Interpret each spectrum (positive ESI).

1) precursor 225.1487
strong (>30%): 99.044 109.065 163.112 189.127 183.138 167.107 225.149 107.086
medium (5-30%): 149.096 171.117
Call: Ion formula C13H21O3+; adduct and structure open. (p = 1.00). tR 169 s.
Fragment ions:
- 99.044: C5H7O2+
- 107.086: C8H11+
- 109.065: C7H9O+
- 149.096: C10H13O+ loss of C3H8O2
- 163.112: C11H15O+ loss of C2H6O2
- 167.107: C10H15O2+ loss of C3H6O
- 171.117: C13H15+ loss of 3 H2O
- 183.138: C11H19O2+ loss of C2H2O
- 189.127: C13H17O+ loss of 2 H2O
- 225.149: C13H21O3+ precursor

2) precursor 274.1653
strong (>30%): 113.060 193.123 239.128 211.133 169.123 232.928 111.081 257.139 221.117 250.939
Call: C13H24NO5+; most likely C13H20O5 as [M+NH4]+. No structure assigned. (p = 0.95). tR 170 s.
Ranked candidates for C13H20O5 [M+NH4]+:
- CC1CC(C)(C2OC(=O)C(C)C(O)C2C)OC1=O, p=37%
- CC(=O)C1(C)CC2(O)CC(C)(C(C)=O)OC2(C)O1, p=8%
- other, p=55%
Fragment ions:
- 111.081: C7H11O+
- 113.060: C6H9O2+
- 169.123: C10H17O2+
- 193.123: C12H17O2+ loss of CH7NO3
- 211.133: C12H19O3+ loss of CH5NO2
- 221.117: C13H17O3+ loss of 2 H2O + NH3
- 239.128: C13H19O4+ loss of H2O + NH3
- 257.139: C13H21O5+ loss of NH3

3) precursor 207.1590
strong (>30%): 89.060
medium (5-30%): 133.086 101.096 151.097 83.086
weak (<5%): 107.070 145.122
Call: Ion formula C10H23O4+; adduct and structure open. Class: Organooxygen compounds. (p = 1.00). tR 173 s.
Fragment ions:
- 83.086: C6H11+
- 89.060: C4H9O2+
- 101.096: C6H13O+
- 133.086: C6H13O3+ loss of C4H10O
- 151.097: C6H15O4+ loss of C4H8

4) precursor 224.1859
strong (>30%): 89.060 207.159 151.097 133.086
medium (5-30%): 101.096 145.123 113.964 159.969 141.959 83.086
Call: Triethylene glycol monobutyl ether, CCCCOCCOCCOCCO; C10H22O4, [M+NH4]+. No standard was run. Class: Organooxygen compounds. (p = 0.99). tR 173 s.
Ranked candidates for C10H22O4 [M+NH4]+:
- Triethylene glycol monobutyl ether, CCCCOCCOCCOCCO, p=99%
- other, p=1%
Fragment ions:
- 83.086: C6H11+
- 89.060: C4H9O2+
- 101.096: C6H13O+
- 145.123: C8H17O2+ loss of C2H9NO2
- 151.097: C6H15O4+ loss of C4H11N
- 207.159: C10H23O4+ loss of NH3

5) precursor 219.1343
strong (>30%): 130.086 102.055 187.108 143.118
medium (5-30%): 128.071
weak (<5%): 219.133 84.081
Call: Ion formula C9H19N2O4+; adduct and structure open. Class: Carboxylic acids and derivatives. (p = 0.98). tR 174 s.
Fragment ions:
- 102.055: C4H8NO2+
- 128.071: C6H10NO2+ loss of C3H9NO2
- 130.086: C6H12NO2+ loss of C3H7NO2
- 143.118: C7H15N2O+ loss of C2H4O3
- 187.108: C8H15N2O3+ loss of CH4O
- 219.133: C9H19N2O4+ precursor

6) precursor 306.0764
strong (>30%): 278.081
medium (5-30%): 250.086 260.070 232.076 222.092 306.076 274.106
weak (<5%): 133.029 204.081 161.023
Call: C18H12NO4+; most likely C18H11NO4 as [M+H]+. No structure assigned. (p = 0.92). tR 180 s.
Fragment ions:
- 133.029: C8H5O2+
- 222.092: C15H12NO+ loss of C3O3
- 232.076: C16H10NO+ loss of C2H2O3
- 250.086: C16H12NO2+ loss of C2O2
- 260.070: C17H10NO2+ loss of CH2O2
- 278.081: C17H12NO3+ loss of CO
- 306.076: C18H12NO4+ precursor

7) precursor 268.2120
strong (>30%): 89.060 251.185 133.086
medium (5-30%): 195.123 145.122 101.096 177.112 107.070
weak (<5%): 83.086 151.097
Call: Tetraethyleneglycol monobutyl ether, CCCCOCCOCCOCCOCCO; C12H26O5, [M+NH4]+. No standard was run. Class: Organooxygen compounds. (p = 0.92). tR 182 s.
Ranked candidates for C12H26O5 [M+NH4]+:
- Tetraethyleneglycol monobutyl ether, CCCCOCCOCCOCCOCCO, p=92%
- other, p=8%
Fragment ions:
- 89.060: C4H9O2+
- 101.096: C6H13O+
- 107.070: C4H11O3+
- 133.086: C6H13O3+
- 145.122: C8H17O2+
- 195.123: C8H19O5+ loss of C4H11N
- 251.185: C12H27O5+ loss of NH3

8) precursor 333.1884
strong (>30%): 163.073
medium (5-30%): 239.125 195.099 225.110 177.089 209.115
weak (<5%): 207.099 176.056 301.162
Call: C12H25N6O5+; most likely C12H24N6O5 as [M+H]+. No structure assigned. (p = 0.97). tR 184 s.
Ranked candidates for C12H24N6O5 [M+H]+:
- COCN(COC)c1nc(NCO)nc(N(COC)COC)n1, p=47%
- COCNc1nc(N(CO)COC)nc(N(COC)COC)n1, p=30%
- other, p=23%
Fragment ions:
- 163.073: C6H7N6+
- 177.089: C7H9N6+
- 239.125: C9H15N6O2+ loss of C3H10O3

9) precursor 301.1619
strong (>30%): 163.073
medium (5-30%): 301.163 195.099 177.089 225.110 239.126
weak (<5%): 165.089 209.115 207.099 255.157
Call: C11H21N6O4+; most likely C11H20N6O4 as [M+H]+. No structure assigned. (p = 0.94). tR 184 s.
Ranked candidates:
- COCNc1nc(N(CO)COC)nc(N(CO)COC)n1 as [M+H-H2O]+, p=18%
- COCNc1nc(NC(C)=O)nc(N(COC)COC)n1 as [M+H]+, p=7%
- COCN(CO)c1nc(NCO)nc(N(COC)COC)n1 as [M+H-H2O]+, p=6%
- COCNc1nc(N(C)COC)nc(N(C=O)COC)n1 as [M+H]+, p=4%
- other, p=65%
Fragment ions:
- 163.073: C6H7N6+
- 165.089: C6H9N6+
- 195.099: C7H11N6O+
- 225.110: C8H13N6O2+ loss of C3H8O2
- 239.126: C9H15N6O2+ loss of C2H6O2
- 301.163: C11H21N6O4+ precursor

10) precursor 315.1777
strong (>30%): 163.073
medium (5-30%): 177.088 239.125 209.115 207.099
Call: Ion formula C12H23N6O4+; adduct and structure open. This ion alone may not settle the call. (p = 0.94). tR 184 s.
Fragment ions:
- 163.073: C6H7N6+
- 209.115: C8H13N6O+
- 239.125: C9H15N6O2+ loss of C3H8O2

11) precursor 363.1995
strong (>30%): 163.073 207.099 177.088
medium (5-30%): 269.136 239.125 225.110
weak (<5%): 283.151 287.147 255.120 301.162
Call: C13H27N6O6+; most likely C13H26N6O6 as [M+H]+. No structure assigned. Class: Organonitrogen compounds. (p = 0.94). tR 185 s.
Ranked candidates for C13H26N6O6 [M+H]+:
- COCN(CO)c1nc(N(CO)COC)nc(N(COC)COC)n1, p=46%
- COCN(COC)c1nc(N(CO)CO)nc(N(COC)COC)n1, p=23%
- other, p=31%
Fragment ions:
- 163.073: C6H7N6+
- 177.088: C7H9N6+
- 269.136: C10H17N6O3+ loss of C3H10O3

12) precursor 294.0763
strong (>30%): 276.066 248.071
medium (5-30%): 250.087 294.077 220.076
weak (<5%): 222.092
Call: C17H12NO4+; most likely C17H11NO4 as [M+H]+. No structure assigned. (p = 0.95). tR 187 s.
Ranked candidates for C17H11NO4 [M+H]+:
- 2-[(3,4-dioxonaphthalen-1-yl)amino]benzoic acid, O=C1C=C(Nc2ccccc2C(=O)O)c2ccccc2C1=O, p=6%
- 3-phenylquinoline-2,4-dicarboxylic acid, O=C(O)c1nc2ccccc2c(C(=O)O)c1-c1ccccc1, p=4%
- 1-hydroxy-4-oxo-3-phenyliminonaphthalene-2-carboxylic acid, O=C(O)C1=C(O)c2ccccc2C(=O)C1=Nc1ccccc1, p=4%
- 2-[(1,4-dioxonaphthalen-2-yl)amino]benzoic acid, O=C(O)c1ccccc1NC1=CC(=O)c2ccccc2C1=O, p=3%
- other, p=83%
Fragment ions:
- 220.076: C15H10NO+ loss of C2H2O3
- 248.071: C16H10NO2+ loss of CH2O2
- 250.087: C16H12NO2+ loss of CO2
- 276.066: C17H10NO3+ loss of H2O
- 294.077: C17H12NO4+ precursor

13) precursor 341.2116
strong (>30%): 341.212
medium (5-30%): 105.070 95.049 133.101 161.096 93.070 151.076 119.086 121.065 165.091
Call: Ion formula C22H29O3+; adduct and structure open. (p = 1.00). tR 193 s.
Fragment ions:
- 93.070: C7H9+
- 95.049: C6H7O+
- 105.070: C8H9+
- 119.086: C9H11+
- 121.065: C8H9O+
- 133.101: C10H13+
- 151.076: C9H11O2+
- 161.096: C11H13O+
- 165.091: C10H13O2+
- 341.212: C22H29O3+ precursor

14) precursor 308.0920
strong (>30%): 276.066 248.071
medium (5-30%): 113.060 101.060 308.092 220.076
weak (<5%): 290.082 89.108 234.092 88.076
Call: Ion formula C18H14NO4+; adduct and structure open. (p = 1.00). tR 197 s.
Fragment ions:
- 220.076: C15H10NO+ loss of C3H4O3
- 248.071: C16H10NO2+ loss of C2H4O2
- 276.066: C17H10NO3+ loss of CH4O
- 290.082: C18H12NO3+ loss of H2O
- 308.092: C18H14NO4+ precursor

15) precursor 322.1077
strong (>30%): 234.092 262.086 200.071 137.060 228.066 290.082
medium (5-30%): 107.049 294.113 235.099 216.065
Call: Ion formula C19H16NO4+; adduct and structure open. (p = 1.00). tR 202 s.
Fragment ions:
- 107.049: C7H7O+
- 137.060: C8H9O2+
- 200.071: C12H10NO2+
- 216.065: C12H10NO3+
- 228.066: C13H10NO3+ loss of C6H6O
- 234.092: C16H12NO+ loss of C3H4O3
- 235.099: C16H13NO+•
- 262.086: C17H12NO2+ loss of C2H4O2
- 290.082: C18H12NO3+ loss of CH4O
- 294.113: C18H16NO3+ loss of CO

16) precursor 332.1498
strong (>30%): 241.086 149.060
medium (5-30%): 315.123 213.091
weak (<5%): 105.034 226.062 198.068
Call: Best ion formula, uncertain: C18H22NO5+. (p = 0.79). tR 203 s.
Fragment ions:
- 149.060: C9H9O2+
- 213.091: C14H13O2+
- 241.086: C15H13O3+ loss of C3H9NO2
- 315.123: C18H19O5+ loss of NH3

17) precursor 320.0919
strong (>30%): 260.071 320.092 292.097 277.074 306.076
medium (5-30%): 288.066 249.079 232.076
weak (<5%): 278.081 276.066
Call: Ion formula C19H14NO4+; adduct and structure open. (p = 1.00). tR 206 s.
Fragment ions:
- 232.076: C16H10NO+ loss of C3H4O3
- 249.079: C16H11NO2+•
- 260.071: C17H10NO2+ loss of C2H4O2
- 277.074: C17H11NO3+•
- 288.066: C18H10NO3+ loss of CH4O
- 292.097: C18H14NO3+ loss of CO
- 306.076: C18H12NO4+ loss of CH2
- 320.092: C19H14NO4+ precursor

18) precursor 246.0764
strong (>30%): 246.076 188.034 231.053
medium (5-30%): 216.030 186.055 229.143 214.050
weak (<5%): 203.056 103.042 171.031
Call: C13H12NO4+; most likely C13H11NO4 as [M+H]+. No structure assigned. (p = 0.93). tR 207 s.
Ranked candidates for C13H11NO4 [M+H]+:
- Haplopine, COc1c2ccoc2nc2c(OC)c(O)ccc12, p=25%
- 4,8-dimethoxyfuro[2,3-b]quinolin-5-ol, COc1ccc(O)c2c(OC)c3ccoc3nc12, p=3%
- other, p=72%
Fragment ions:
- 186.055: C11H8NO2+ loss of C2H4O2
- 188.034: C10H6NO3+ loss of C3H6O
- 214.050: C12H8NO3+ loss of CH4O
- 216.030: C11H6NO4+ loss of C2H6
- 231.053: C12H9NO4+•
- 246.076: C13H12NO4+ precursor

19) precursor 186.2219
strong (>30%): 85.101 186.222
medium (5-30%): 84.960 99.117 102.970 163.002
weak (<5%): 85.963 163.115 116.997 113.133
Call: Ion formula C12H28N+; adduct and structure open. Class: Organonitrogen compounds. (p = 0.99). tR 210 s.
Fragment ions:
- 85.101: C6H13+
- 99.117: C7H15+ loss of C5H13N
- 186.222: C12H28N+ precursor

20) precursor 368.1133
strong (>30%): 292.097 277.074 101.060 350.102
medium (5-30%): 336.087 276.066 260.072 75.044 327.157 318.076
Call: C20H18NO6+; most likely C20H17NO6 as [M+H]+. No structure assigned. (p = 0.74). tR 214 s.
Fragment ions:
- 75.044: C3H7O2+
- 101.060: C5H9O2+
- 260.072: C17H10NO2+
- 276.066: C17H10NO3+ loss of C3H8O3
- 277.074: C17H11NO3+•
- 292.097: C18H14NO3+ loss of C2H4O3
- 318.076: C19H12NO4+ loss of CH6O2
- 336.087: C19H14NO5+ loss of CH4O
- 350.102: C20H16NO5+ loss of H2O

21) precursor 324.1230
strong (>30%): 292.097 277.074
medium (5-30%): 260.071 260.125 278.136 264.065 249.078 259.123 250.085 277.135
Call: Ion formula C19H18NO4+; adduct and structure open. (p = 0.96). tR 214 s.
Fragment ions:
- 260.071: C17H10NO2+ loss of C2H8O2
- 264.065: C16H10NO3+ loss of C3H8O
- 277.074: C17H11NO3+•
- 292.097: C18H14NO3+ loss of CH4O

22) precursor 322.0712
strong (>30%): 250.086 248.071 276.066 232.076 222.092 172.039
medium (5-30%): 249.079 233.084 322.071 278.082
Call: C18H12NO5+; most likely C18H11NO5 as [M+H]+. No structure assigned. (p = 0.92). tR 215 s.
Fragment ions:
- 172.039: C10H6NO2+
- 222.092: C15H12NO+ loss of C3O4
- 232.076: C16H10NO+ loss of C2H2O4
- 233.084: C16H11NO+•
- 248.071: C16H10NO2+ loss of C2H2O3
- 249.079: C16H11NO2+•
- 250.086: C16H12NO2+ loss of C2O3
- 276.066: C17H10NO3+ loss of CH2O2
- 278.082: C17H12NO3+ loss of CO2
- 322.071: C18H12NO5+ precursor

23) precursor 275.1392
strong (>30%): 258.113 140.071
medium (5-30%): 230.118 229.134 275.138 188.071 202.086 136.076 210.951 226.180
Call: Ion formula C15H19N2O3+; adduct and structure open. (p = 0.98). tR 216 s.
Fragment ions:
- 136.076: C8H10NO+
- 140.071: C7H10NO2+
- 188.071: C11H10NO2+ loss of C4H9NO
- 202.086: C12H12NO2+ loss of C3H7NO
- 229.134: C14H17N2O+ loss of CH2O2
- 230.118: C14H16NO2+ loss of CH3NO
- 258.113: C15H16NO3+ loss of NH3
- 275.138: C15H19N2O3+ precursor

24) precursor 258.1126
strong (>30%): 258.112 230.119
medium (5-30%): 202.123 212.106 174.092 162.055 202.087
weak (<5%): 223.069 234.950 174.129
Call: Ion formula C15H16NO3+; adduct and structure open. (p = 1.00). tR 217 s.
Fragment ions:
- 162.055: C9H8NO2+ loss of C6H8O
- 174.092: C11H12NO+ loss of C4H4O2
- 202.087: C12H12NO2+ loss of C3H4O
- 202.123: C13H16NO+ loss of C2O2
- 230.119: C14H16NO2+ loss of CO
- 258.112: C15H16NO3+ precursor

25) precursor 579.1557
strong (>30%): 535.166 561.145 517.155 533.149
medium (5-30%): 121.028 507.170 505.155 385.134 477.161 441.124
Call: C36H23N2O6+; most likely C36H22N2O6 as [M+H]+. No structure assigned. (p = 0.94). tR 217 s.
Fragment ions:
- 121.028: C7H5O2+
- 385.134: C27H17N2O+
- 441.124: C29H17N2O3+
- 477.161: C33H21N2O2+
- 505.155: C34H21N2O3+ loss of C2H2O3
- 507.170: C34H23N2O3+ loss of C2O3
- 517.155: C35H21N2O3+ loss of CH2O3
- 533.149: C35H21N2O4+ loss of CH2O2
- 535.166: C35H23N2O4+ loss of CO2
- 561.145: C36H21N2O5+ loss of H2O

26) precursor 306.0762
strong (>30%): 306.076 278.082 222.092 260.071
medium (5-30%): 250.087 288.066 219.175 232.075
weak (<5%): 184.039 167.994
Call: Ion formula C18H12NO4+; adduct and structure open. (p = 1.00). tR 220 s.
Fragment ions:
- 184.039: C11H6NO2+
- 222.092: C15H12NO+ loss of C3O3
- 232.075: C16H10NO+ loss of C2H2O3
- 250.087: C16H12NO2+ loss of C2O2
- 260.071: C17H10NO2+ loss of CH2O2
- 278.082: C17H12NO3+ loss of CO
- 288.066: C18H10NO3+ loss of H2O
- 306.076: C18H12NO4+ precursor

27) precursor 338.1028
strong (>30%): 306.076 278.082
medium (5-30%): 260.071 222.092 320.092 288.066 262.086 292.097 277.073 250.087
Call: C19H16NO5+; most likely C19H15NO5 as [M+H]+. No structure assigned. (p = 0.87). tR 221 s.
Ranked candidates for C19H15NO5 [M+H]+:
- COC(=O)C(=Cc1ccc(O)cc1)c1[nH]c2ccccc2c1C(=O)O, p=10%
- other, p=90%
Fragment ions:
- 222.092: C15H12NO+
- 250.087: C16H12NO2+ loss of C3H4O3
- 260.071: C17H10NO2+ loss of C2H6O3
- 262.086: C17H12NO2+ loss of C2H4O3
- 278.082: C17H12NO3+ loss of C2H4O2
- 288.066: C18H10NO3+ loss of CH6O2
- 292.097: C18H14NO3+ loss of CH2O2
- 306.076: C18H12NO4+ loss of CH4O
- 320.092: C19H14NO4+ loss of H2O

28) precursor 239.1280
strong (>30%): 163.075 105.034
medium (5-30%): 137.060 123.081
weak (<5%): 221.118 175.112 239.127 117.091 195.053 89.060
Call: Ion formula C13H19O4+; adduct and structure open. Class: Benzene and substituted derivatives. (p = 1.00). tR 222 s.
Fragment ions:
- 105.034: C7H5O+
- 123.081: C8H11O+
- 137.060: C8H9O2+
- 163.075: C10H11O2+ loss of C3H8O2
- 239.127: C13H19O4+ precursor

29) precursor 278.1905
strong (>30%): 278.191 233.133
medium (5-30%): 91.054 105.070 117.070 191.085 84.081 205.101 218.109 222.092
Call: Ion formula C20H24N+; adduct and structure open. Class: Dibenzocycloheptenes. (p = 1.00). tR 222 s.
Fragment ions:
- 84.081: C5H10N+
- 91.054: C7H7+
- 105.070: C8H9+
- 117.070: C9H9+
- 191.085: C15H11+ loss of C5H13N
- 205.101: C16H13+ loss of C4H11N
- 218.109: C17H14+•
- 233.133: C18H17+ loss of C2H7N
- 278.191: C20H24N+ precursor

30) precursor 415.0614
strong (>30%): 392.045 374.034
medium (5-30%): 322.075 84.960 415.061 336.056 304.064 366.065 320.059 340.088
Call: Not annotated. tR 223 s.

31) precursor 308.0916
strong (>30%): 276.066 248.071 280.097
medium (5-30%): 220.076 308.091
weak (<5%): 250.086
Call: Ion formula C18H14NO4+; adduct and structure open. (p = 1.00). tR 230 s.
Fragment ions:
- 220.076: C15H10NO+ loss of C3H4O3
- 248.071: C16H10NO2+ loss of C2H4O2
- 276.066: C17H10NO3+ loss of CH4O
- 280.097: C17H14NO3+ loss of CO
- 308.091: C18H14NO4+ precursor

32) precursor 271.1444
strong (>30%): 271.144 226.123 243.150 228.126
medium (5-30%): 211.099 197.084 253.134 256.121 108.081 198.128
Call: C16H19N2O2+; most likely C16H18N2O2 as [M+H]+. No structure assigned. (p = 0.92). tR 231 s.
Fragment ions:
- 108.081: C7H10N+
- 197.084: C13H11NO+•
- 198.128: C14H16N+ loss of C2H3NO2
- 211.099: C14H13NO+•
- 226.123: C15H16NO+ loss of CH3NO
- 228.126: C14H16N2O+•
- 243.150: C15H19N2O+ loss of CO
- 253.134: C16H17N2O+ loss of H2O
- 256.121: C15H16N2O2+•
- 271.144: C16H19N2O2+ precursor

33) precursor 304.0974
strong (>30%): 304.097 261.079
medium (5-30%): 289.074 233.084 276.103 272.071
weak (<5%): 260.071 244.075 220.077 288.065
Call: Ion formula C19H14NO3+; adduct and structure open. (p = 1.00). tR 232 s.
Fragment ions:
- 233.084: C16H11NO+•
- 244.075: C17H10NO+ loss of C2H4O2
- 260.071: C17H10NO2+ loss of C2H4O
- 261.079: C17H11NO2+•
- 272.071: C18H10NO2+ loss of CH4O
- 276.103: C18H14NO2+ loss of CO
- 288.065: C18H10NO3+ loss of CH4
- 289.074: C18H11NO3+•
- 304.097: C19H14NO3+ precursor

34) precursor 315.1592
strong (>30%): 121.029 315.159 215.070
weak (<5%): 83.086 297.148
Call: Ion formula C19H23O4+; adduct and structure open. Class: Benzene and substituted derivatives. (p = 1.00). tR 233 s.
Fragment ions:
- 83.086: C6H11+
- 121.029: C7H5O2+
- 215.070: C13H11O3+
- 315.159: C19H23O4+ precursor

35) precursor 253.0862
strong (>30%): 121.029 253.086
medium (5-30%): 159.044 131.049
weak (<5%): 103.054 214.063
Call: Ion formula C16H13O3+; adduct and structure open. Class: Benzene and substituted derivatives. (p = 1.00). tR 235 s.
Fragment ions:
- 121.029: C7H5O2+
- 131.049: C9H7O+
- 159.044: C10H7O2+ loss of C6H6O
- 253.086: C16H13O3+ precursor

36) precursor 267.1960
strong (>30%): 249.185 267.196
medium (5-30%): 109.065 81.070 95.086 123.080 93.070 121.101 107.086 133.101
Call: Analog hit: FA 18:2;O3 | [M+H-2H2O]+ | delta -26.0157 | -C2H2. That gives C16H27O3+. The link is tentative. tR 236 s.
Fragment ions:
- 81.070: C6H9+
- 93.070: C7H9+
- 95.086: C7H11+
- 107.086: C8H11+
- 109.065: C7H9O+
- 121.101: C9H13+
- 123.080: C8H11O+
- 133.101: C10H13+
- 249.185: C16H25O2+ loss of H2O
- 267.196: C16H27O3+ precursor

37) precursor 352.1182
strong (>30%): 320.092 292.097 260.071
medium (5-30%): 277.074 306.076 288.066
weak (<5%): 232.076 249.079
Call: Ion formula C20H18NO5+; adduct and structure open. (p = 1.00). tR 238 s.
Fragment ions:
- 260.071: C17H10NO2+ loss of C3H8O3
- 277.074: C17H11NO3+•
- 288.066: C18H10NO3+ loss of C2H8O2
- 292.097: C18H14NO3+ loss of C2H4O2
- 306.076: C18H12NO4+ loss of C2H6O
- 320.092: C19H14NO4+ loss of CH4O

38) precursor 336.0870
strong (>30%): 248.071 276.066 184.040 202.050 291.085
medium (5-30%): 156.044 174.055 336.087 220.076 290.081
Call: Ion formula C19H14NO5+; adduct and structure open. (p = 0.99). tR 238 s.
Fragment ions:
- 156.044: C10H6NO+
- 174.055: C10H8NO2+
- 184.040: C11H6NO2+
- 202.050: C11H8NO3+
- 220.076: C15H10NO+
- 248.071: C16H10NO2+ loss of C3H4O3
- 276.066: C17H10NO3+ loss of C2H4O2
- 290.081: C18H12NO3+ loss of CH2O2
- 336.087: C19H14NO5+ precursor

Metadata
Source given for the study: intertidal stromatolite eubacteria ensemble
Instrument: Q Exactive
Study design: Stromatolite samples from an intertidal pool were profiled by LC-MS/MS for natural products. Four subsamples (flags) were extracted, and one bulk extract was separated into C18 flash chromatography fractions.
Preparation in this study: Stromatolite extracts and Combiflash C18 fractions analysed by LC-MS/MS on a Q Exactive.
Setting: intertidal pool
Data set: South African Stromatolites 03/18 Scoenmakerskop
